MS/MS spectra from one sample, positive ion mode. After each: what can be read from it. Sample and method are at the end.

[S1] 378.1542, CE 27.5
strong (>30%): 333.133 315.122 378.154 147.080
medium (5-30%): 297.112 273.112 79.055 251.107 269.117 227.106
C19H24NO7+; most likely C19H20O7 as [M+NH4]+. No structure assigned.
Peak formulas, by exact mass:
- 378.154: C19H24NO7+ (precursor)
- 333.133: C18H21O6+ loss of CH3NO
- 315.122: C18H19O5+ loss of CH5NO2
- 297.112: C18H17O4+ loss of CH7NO3
- 273.112: C16H17O4+
- 269.117: C17H17O3+
- 251.107: C17H15O2+
- 227.106: C15H15O2+
- 147.080: C10H11O+
- 79.055: C6H7+

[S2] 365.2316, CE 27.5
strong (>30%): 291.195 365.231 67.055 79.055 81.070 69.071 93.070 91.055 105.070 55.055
Ion formula C21H33O5+; adduct and structure open.
Peak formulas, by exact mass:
- 365.231: C21H33O5+ (precursor)
- 291.195: C18H27O3+ loss of C3H6O2
- 105.070: C8H9+
- 93.070: C7H9+
- 91.055: C7H7+
- 81.070: C6H9+
- 79.055: C6H7+
- 69.071: C5H9+
- 67.055: C5H7+
- 55.055: C4H7+

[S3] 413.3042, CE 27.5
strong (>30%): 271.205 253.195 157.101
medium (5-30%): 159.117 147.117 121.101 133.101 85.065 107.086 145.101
Ion formula C27H41O3+; adduct and structure open. Likely class: Steroids and steroid derivatives.
Peak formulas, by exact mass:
- 271.205: C19H27O+
- 253.195: C19H25+
- 159.117: C12H15+
- 157.101: C12H13+
- 147.117: C11H15+
- 145.101: C11H13+
- 133.101: C10H13+
- 121.101: C9H13+
- 107.086: C8H11+
- 85.065: C5H9O+

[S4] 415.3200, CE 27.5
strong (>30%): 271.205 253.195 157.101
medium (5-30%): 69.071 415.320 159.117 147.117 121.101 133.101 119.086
Putatively diosgenin (C27H42O3, [M+H]+): CC1CCC2(OC1)OC1CC3C4CC=C5CC(O)CCC5(C)C4CCC3(C)C1C2C.
Peak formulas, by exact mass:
- 415.320: C27H43O3+ (precursor)
- 271.205: C19H27O+
- 253.195: C19H25+
- 159.117: C12H15+
- 157.101: C12H13+
- 147.117: C11H15+
- 133.101: C10H13+
- 121.101: C9H13+
- 119.086: C9H11+

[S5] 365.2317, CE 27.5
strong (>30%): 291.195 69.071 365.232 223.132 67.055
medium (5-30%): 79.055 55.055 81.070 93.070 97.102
Ion formula C21H33O5+; adduct and structure open.
Peak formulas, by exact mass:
- 365.232: C21H33O5+ (precursor)
- 291.195: C18H27O3+ loss of C3H6O2
- 223.132: C13H19O3+
- 97.102: C7H13+
- 93.070: C7H9+
- 81.070: C6H9+
- 79.055: C6H7+
- 69.071: C5H9+
- 67.055: C5H7+
- 55.055: C4H7+

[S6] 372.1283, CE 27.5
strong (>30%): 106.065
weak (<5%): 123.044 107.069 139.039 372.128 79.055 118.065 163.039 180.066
Ion formula C16H22NO9+; adduct and structure open.
Peak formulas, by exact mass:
- 372.128: C16H22NO9+ (precursor)
- 106.065: C7H8N+

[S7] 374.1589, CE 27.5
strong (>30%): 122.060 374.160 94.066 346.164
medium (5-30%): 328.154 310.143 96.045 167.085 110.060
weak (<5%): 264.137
Ion formula C20H24NO6+; adduct and structure open.
Peak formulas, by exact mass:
- 374.160: C20H24NO6+ (precursor)
- 346.164: C19H24NO5+ loss of CO
- 328.154: C19H22NO4+ loss of CH2O2
- 310.143: C19H20NO3+ loss of CH2O2 + H2O
- 264.137: C18H18NO+
- 167.085: C13H11+
- 122.060: C7H8NO+
- 110.060: C6H8NO+
- 96.045: C5H6NO+
- 94.066: C6H8N+

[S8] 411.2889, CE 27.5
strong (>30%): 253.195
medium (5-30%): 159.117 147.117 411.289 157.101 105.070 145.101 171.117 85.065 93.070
Ion formula C27H39O3+; adduct and structure open.
Peak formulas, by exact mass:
- 411.289: C27H39O3+ (precursor)
- 253.195: C19H25+
- 171.117: C13H15+
- 159.117: C12H15+
- 157.101: C12H13+
- 147.117: C11H15+
- 145.101: C11H13+
- 105.070: C8H9+
- 93.070: C7H9+
- 85.065: C5H9O+

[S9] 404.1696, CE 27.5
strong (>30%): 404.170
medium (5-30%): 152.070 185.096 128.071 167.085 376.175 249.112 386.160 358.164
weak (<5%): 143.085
Ion formula C21H26NO7+; adduct and structure open.
Peak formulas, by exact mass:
- 404.170: C21H26NO7+ (precursor)
- 386.160: C21H24NO6+ loss of H2O
- 376.175: C20H26NO6+ loss of CO
- 358.164: C20H24NO5+ loss of CH2O2
- 249.112: C14H17O4+
- 185.096: C13H13O+
- 167.085: C13H11+
- 152.070: C8H10NO2+
- 143.085: C11H11+
- 128.071: C6H10NO2+

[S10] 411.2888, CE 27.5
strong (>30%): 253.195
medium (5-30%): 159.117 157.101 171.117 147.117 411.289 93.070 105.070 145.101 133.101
Ion formula C27H39O3+; adduct and structure open.
Peak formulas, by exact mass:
- 411.289: C27H39O3+ (precursor)
- 253.195: C19H25+
- 171.117: C13H15+
- 159.117: C12H15+
- 157.101: C12H13+
- 147.117: C11H15+
- 145.101: C11H13+
- 133.101: C10H13+
- 105.070: C8H9+
- 93.070: C7H9+

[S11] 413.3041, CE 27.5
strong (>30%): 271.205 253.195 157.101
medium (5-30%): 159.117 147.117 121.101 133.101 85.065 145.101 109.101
Ion formula C27H41O3+; adduct and structure open.
Peak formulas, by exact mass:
- 271.205: C19H27O+
- 253.195: C19H25+
- 159.117: C12H15+
- 157.101: C12H13+
- 147.117: C11H15+
- 145.101: C11H13+
- 133.101: C10H13+
- 121.101: C9H13+
- 109.101: C8H13+
- 85.065: C5H9O+

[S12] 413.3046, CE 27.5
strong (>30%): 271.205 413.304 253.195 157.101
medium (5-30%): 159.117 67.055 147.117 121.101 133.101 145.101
Ion formula C27H41O3+; adduct and structure open. Likely class: Steroids and steroid derivatives.
Peak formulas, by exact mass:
- 413.304: C27H41O3+ (precursor)
- 271.205: C19H27O+
- 253.195: C19H25+
- 159.117: C12H15+
- 157.101: C12H13+
- 147.117: C11H15+
- 145.101: C11H13+
- 133.101: C10H13+
- 121.101: C9H13+
- 67.055: C5H7+

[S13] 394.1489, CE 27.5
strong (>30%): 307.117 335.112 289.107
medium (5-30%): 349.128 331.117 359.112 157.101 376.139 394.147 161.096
Tentative composition C19H24NO8+.
Peak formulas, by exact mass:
- 394.147: C19H24NO8+ (precursor)
- 376.139: C19H22NO7+ loss of H2O
- 359.112: C19H19O7+ loss of H2O + NH3
- 349.128: C18H21O7+ loss of CH3NO
- 335.112: C17H19O7+ loss of C2H5NO
- 331.117: C18H19O6+ loss of CH5NO2
- 307.117: C16H19O6+ loss of C3H5NO2
- 289.107: C16H17O5+
- 161.096: C11H13O+
- 157.101: C12H13+

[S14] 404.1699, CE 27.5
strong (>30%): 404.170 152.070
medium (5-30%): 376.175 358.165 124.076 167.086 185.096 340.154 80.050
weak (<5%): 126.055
Ion formula C21H26NO7+; adduct and structure open.
Peak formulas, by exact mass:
- 404.170: C21H26NO7+ (precursor)
- 376.175: C20H26NO6+ loss of CO
- 358.165: C20H24NO5+ loss of CH2O2
- 340.154: C20H22NO4+ loss of CH2O2 + H2O
- 185.096: C13H13O+
- 167.086: C13H11+
- 152.070: C8H10NO2+
- 126.055: C6H8NO2+
- 124.076: C7H10NO+
- 80.050: C5H6N+

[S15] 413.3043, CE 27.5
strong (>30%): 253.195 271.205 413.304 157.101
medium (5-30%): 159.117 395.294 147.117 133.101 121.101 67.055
Ion formula C27H41O3+; adduct and structure open. Likely class: Steroids and steroid derivatives.
Peak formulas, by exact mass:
- 413.304: C27H41O3+ (precursor)
- 395.294: C27H39O2+ loss of H2O
- 271.205: C19H27O+
- 253.195: C19H25+
- 159.117: C12H15+
- 157.101: C12H13+
- 147.117: C11H15+
- 133.101: C10H13+
- 121.101: C9H13+
- 67.055: C5H7+

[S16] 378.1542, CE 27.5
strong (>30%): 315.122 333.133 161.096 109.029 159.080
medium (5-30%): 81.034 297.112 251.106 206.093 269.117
C19H24NO7+; most likely C19H20O7 as [M+NH4]+. No structure assigned.
Peak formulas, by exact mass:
- 333.133: C18H21O6+ loss of CH3NO
- 315.122: C18H19O5+ loss of CH5NO2
- 297.112: C18H17O4+ loss of CH7NO3
- 269.117: C17H17O3+
- 251.106: C17H15O2+
- 206.093: C12H14O3+•
- 161.096: C11H13O+
- 159.080: C11H11O+
- 109.029: C6H5O2+
- 81.034: C5H5O+

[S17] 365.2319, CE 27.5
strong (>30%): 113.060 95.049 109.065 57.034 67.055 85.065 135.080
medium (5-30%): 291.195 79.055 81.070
Ion formula C21H33O5+; adduct and structure open.
Peak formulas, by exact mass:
- 291.195: C18H27O3+ loss of C3H6O2
- 135.080: C9H11O+
- 113.060: C6H9O2+
- 109.065: C7H9O+
- 95.049: C6H7O+
- 85.065: C5H9O+
- 81.070: C6H9+
- 79.055: C6H7+
- 67.055: C5H7+
- 57.034: C3H5O+

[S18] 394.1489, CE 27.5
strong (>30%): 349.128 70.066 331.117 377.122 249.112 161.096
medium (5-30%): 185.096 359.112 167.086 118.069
Ion formula C19H24NO8+; adduct and structure open.
Peak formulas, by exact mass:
- 377.122: C19H21O8+ loss of NH3
- 359.112: C19H19O7+ loss of H2O + NH3
- 349.128: C18H21O7+ loss of CH3NO
- 331.117: C18H19O6+ loss of CH5NO2
- 249.112: C14H17O4+
- 185.096: C13H13O+
- 167.086: C13H11+
- 161.096: C11H13O+

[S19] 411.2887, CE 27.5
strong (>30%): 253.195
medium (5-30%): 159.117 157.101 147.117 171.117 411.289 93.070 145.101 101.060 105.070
Ion formula C27H39O3+; adduct and structure open.
Peak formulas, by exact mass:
- 411.289: C27H39O3+ (precursor)
- 253.195: C19H25+
- 171.117: C13H15+
- 159.117: C12H15+
- 157.101: C12H13+
- 147.117: C11H15+
- 145.101: C11H13+
- 105.070: C8H9+
- 101.060: C5H9O2+
- 93.070: C7H9+

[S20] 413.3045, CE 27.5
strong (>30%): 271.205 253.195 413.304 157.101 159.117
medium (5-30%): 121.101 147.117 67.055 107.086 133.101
Ion formula C27H41O3+; adduct and structure open. Likely class: Steroids and steroid derivatives.
Peak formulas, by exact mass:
- 413.304: C27H41O3+ (precursor)
- 271.205: C19H27O+
- 253.195: C19H25+
- 159.117: C12H15+
- 157.101: C12H13+
- 147.117: C11H15+
- 133.101: C10H13+
- 121.101: C9H13+
- 107.086: C8H11+
- 67.055: C5H7+

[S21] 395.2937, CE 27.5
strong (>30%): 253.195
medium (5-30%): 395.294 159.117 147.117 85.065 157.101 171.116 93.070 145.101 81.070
Ion formula C27H39O2+; adduct and structure open. Likely class: Steroids and steroid derivatives.
Peak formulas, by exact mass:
- 395.294: C27H39O2+ (precursor)
- 253.195: C19H25+
- 171.116: C13H15+
- 159.117: C12H15+
- 157.101: C12H13+
- 147.117: C11H15+
- 145.101: C11H13+
- 93.070: C7H9+
- 85.065: C5H9O+
- 81.070: C6H9+

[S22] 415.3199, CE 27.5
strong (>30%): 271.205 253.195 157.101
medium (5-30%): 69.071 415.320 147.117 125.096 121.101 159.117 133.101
Putatively diosgenin (C27H42O3, [M+H]+): CC1CCC2(OC1)OC1CC3C4CC=C5CC(O)CCC5(C)C4CCC3(C)C1C2C.
Peak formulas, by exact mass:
- 415.320: C27H43O3+ (precursor)
- 271.205: C19H27O+
- 253.195: C19H25+
- 159.117: C12H15+
- 157.101: C12H13+
- 147.117: C11H15+
- 133.101: C10H13+
- 121.101: C9H13+

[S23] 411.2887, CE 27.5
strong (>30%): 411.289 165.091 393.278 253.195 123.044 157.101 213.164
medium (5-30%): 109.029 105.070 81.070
Ion formula C27H39O3+; adduct and structure open.
Peak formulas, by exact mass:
- 411.289: C27H39O3+ (precursor)
- 393.278: C27H37O2+ loss of H2O
- 253.195: C19H25+
- 213.164: C16H21+
- 165.091: C10H13O2+
- 157.101: C12H13+
- 123.044: C7H7O2+
- 109.029: C6H5O2+
- 105.070: C8H9+
- 81.070: C6H9+

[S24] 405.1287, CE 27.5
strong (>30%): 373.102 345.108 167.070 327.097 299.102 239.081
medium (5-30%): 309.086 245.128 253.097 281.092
C19H21N2O8+; most likely C19H20N2O8 as [M+H]+. No structure assigned.
Peak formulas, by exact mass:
- 373.102: C18H17N2O7+ loss of CH4O
- 345.108: C17H17N2O6+ loss of C2H4O2
- 327.097: C17H15N2O5+ loss of C2H6O3
- 309.086: C17H13N2O4+ loss of C2H8O4
- 299.102: C16H15N2O4+
- 281.092: C16H13N2O3+
- 253.097: C15H13N2O2+
- 245.128: C14H17N2O2+
- 239.081: C14H11N2O2+
- 167.070: C9H11O3+

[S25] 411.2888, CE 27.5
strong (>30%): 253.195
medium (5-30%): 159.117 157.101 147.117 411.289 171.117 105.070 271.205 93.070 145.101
Ion formula C27H39O3+; adduct and structure open.
Peak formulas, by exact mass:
- 411.289: C27H39O3+ (precursor)
- 271.205: C19H27O+
- 253.195: C19H25+
- 171.117: C13H15+
- 159.117: C12H15+
- 157.101: C12H13+
- 147.117: C11H15+
- 145.101: C11H13+
- 105.070: C8H9+
- 93.070: C7H9+

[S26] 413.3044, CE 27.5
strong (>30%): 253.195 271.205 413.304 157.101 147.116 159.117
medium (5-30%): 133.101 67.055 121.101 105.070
Ion formula C27H41O3+; adduct and structure open. Likely class: Steroids and steroid derivatives.
Peak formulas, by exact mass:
- 413.304: C27H41O3+ (precursor)
- 271.205: C19H27O+
- 253.195: C19H25+
- 159.117: C12H15+
- 157.101: C12H13+
- 147.116: C11H15+
- 133.101: C10H13+
- 121.101: C9H13+
- 105.070: C8H9+
- 67.055: C5H7+

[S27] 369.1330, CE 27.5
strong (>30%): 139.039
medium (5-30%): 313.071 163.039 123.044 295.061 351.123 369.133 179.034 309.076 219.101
C21H21O6+; most likely C21H20O6 as [M+H]+. No structure assigned.
Peak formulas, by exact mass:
- 369.133: C21H21O6+ (precursor)
- 351.123: C21H19O5+ loss of H2O
- 313.071: C17H13O6+ loss of C4H8
- 309.076: C18H13O5+ loss of C3H8O
- 295.061: C17H11O5+ loss of C4H10O
- 219.101: C13H15O3+
- 179.034: C9H7O4+
- 163.039: C9H7O3+
- 139.039: C7H7O3+
- 123.044: C7H7O2+

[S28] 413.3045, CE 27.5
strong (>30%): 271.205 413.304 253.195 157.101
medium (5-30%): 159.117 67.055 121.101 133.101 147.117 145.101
Ion formula C27H41O3+; adduct and structure open. Likely class: Steroids and steroid derivatives.
Peak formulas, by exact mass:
- 413.304: C27H41O3+ (precursor)
- 271.205: C19H27O+
- 253.195: C19H25+
- 159.117: C12H15+
- 157.101: C12H13+
- 147.117: C11H15+
- 145.101: C11H13+
- 133.101: C10H13+
- 121.101: C9H13+
- 67.055: C5H7+

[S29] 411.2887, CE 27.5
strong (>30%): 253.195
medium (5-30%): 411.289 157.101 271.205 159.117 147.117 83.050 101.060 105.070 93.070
Ion formula C27H39O3+; adduct and structure open.
Peak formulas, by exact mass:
- 411.289: C27H39O3+ (precursor)
- 271.205: C19H27O+
- 253.195: C19H25+
- 159.117: C12H15+
- 157.101: C12H13+
- 147.117: C11H15+
- 105.070: C8H9+
- 101.060: C5H9O2+
- 93.070: C7H9+
- 83.050: C5H7O+

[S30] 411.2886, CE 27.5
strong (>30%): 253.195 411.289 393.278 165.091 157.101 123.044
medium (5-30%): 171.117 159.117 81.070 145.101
Ion formula C27H39O3+; adduct and structure open.
Peak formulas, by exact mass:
- 411.289: C27H39O3+ (precursor)
- 393.278: C27H37O2+ loss of H2O
- 253.195: C19H25+
- 171.117: C13H15+
- 165.091: C10H13O2+
- 159.117: C12H15+
- 157.101: C12H13+
- 145.101: C11H13+
- 123.044: C7H7O2+
- 81.070: C6H9+

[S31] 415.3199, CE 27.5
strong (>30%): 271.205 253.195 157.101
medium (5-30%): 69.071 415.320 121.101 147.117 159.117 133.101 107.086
[M+H]+ of diosgenin (C27H42O3); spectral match. CC1CCC2(OC1)OC1CC3C4CC=C5CC(O)CCC5(C)C4CCC3(C)C1C2C. Compound class: Lipids and lipid-like molecules / Prenol lipids.
Peak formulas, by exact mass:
- 415.320: C27H43O3+ (precursor)
- 271.205: C19H27O+
- 253.195: C19H25+
- 159.117: C12H15+
- 157.101: C12H13+
- 147.117: C11H15+
- 133.101: C10H13+
- 121.101: C9H13+
- 107.086: C8H11+

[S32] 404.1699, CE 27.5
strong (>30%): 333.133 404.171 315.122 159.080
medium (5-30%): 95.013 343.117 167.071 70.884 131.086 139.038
Ion formula C21H26NO7+; adduct and structure open.
Peak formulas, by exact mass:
- 404.171: C21H26NO7+ (precursor)
- 343.117: C19H19O6+ loss of C2H7NO
- 333.133: C18H21O6+ loss of C3H5NO
- 315.122: C18H19O5+ loss of C3H7NO2
- 167.071: C9H11O3+
- 159.080: C11H11O+
- 139.038: C7H7O3+
- 131.086: C10H11+
- 95.013: C5H3O2+

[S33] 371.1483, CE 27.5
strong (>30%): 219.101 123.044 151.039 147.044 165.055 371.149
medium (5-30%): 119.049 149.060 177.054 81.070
Ion formula C21H23O6+; adduct and structure open. Likely class: Flavonoids.
Peak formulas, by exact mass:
- 371.149: C21H23O6+ (precursor)
- 219.101: C13H15O3+
- 177.054: C10H9O3+
- 165.055: C9H9O3+
- 151.039: C8H7O3+
- 149.060: C9H9O2+
- 147.044: C9H7O2+
- 123.044: C7H7O2+
- 119.049: C8H7O+
- 81.070: C6H9+

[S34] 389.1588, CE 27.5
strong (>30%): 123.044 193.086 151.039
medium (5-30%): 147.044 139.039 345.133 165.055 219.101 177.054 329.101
Ion formula C21H25O7+; adduct and structure open.
Peak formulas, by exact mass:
- 345.133: C19H21O6+ loss of C2H4O
- 329.101: C18H17O6+ loss of C3H8O
- 219.101: C13H15O3+
- 193.086: C11H13O3+
- 177.054: C10H9O3+
- 165.055: C9H9O3+
- 151.039: C8H7O3+
- 147.044: C9H7O2+
- 139.039: C7H7O3+
- 123.044: C7H7O2+

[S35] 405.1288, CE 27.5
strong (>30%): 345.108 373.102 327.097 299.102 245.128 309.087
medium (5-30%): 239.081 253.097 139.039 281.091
C19H21N2O8+; most likely C19H20N2O8 as [M+H]+. No structure assigned.
Peak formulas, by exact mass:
- 373.102: C18H17N2O7+ loss of CH4O
- 345.108: C17H17N2O6+ loss of C2H4O2
- 327.097: C17H15N2O5+ loss of C2H6O3
- 309.087: C17H13N2O4+ loss of C2H8O4
- 299.102: C16H15N2O4+
- 281.091: C16H13N2O3+
- 253.097: C15H13N2O2+
- 245.128: C14H17N2O2+
- 239.081: C14H11N2O2+
- 139.039: C7H7O3+

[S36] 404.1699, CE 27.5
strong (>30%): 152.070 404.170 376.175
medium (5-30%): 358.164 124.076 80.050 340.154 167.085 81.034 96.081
Ion formula C21H26NO7+; adduct and structure open.
Peak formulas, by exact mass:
- 404.170: C21H26NO7+ (precursor)
- 376.175: C20H26NO6+ loss of CO
- 358.164: C20H24NO5+ loss of CH2O2
- 340.154: C20H22NO4+ loss of CH2O2 + H2O
- 167.085: C13H11+
- 152.070: C8H10NO2+
- 124.076: C7H10NO+
- 96.081: C6H10N+
- 81.034: C5H5O+
- 80.050: C5H6N+

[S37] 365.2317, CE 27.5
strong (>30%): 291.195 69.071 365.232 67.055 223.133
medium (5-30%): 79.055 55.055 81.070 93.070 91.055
Ion formula C21H33O5+; adduct and structure open.
Peak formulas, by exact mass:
- 365.232: C21H33O5+ (precursor)
- 291.195: C18H27O3+ loss of C3H6O2
- 223.133: C13H19O3+
- 93.070: C7H9+
- 91.055: C7H7+
- 81.070: C6H9+
- 79.055: C6H7+
- 69.071: C5H9+
- 67.055: C5H7+
- 55.055: C4H7+

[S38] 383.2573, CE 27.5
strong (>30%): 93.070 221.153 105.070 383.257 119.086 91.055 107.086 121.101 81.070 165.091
Level 3: related to the [M+H-H2O]+ ion of 5-[2-(furan-3-yl)ethyl]-8-hydroxy-5,6,8a-trimethyl-3,4,4a,6,7,8-hexahydronaphthalene-1-carboxylic acid, CC1CC(O)C2(C)C(C(=O)O)=CCCC2C1(C)CCc1ccoc1, with +C5H8 (+68.0626 Da). 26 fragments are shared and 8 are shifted. Ion formula C25H35O3+. The link is tentative.
Peak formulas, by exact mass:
- 383.257: C25H35O3+ (precursor)
- 121.101: C9H13+
- 119.086: C9H11+
- 107.086: C8H11+
- 105.070: C8H9+
- 93.070: C7H9+
- 91.055: C7H7+
- 81.070: C6H9+

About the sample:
Study organism: Dioscorea bulbifera
Instrument: Q Exactive
Data set: Reference metabolome of Dioscorea bulbifera, several tissues, redundant spectra removed
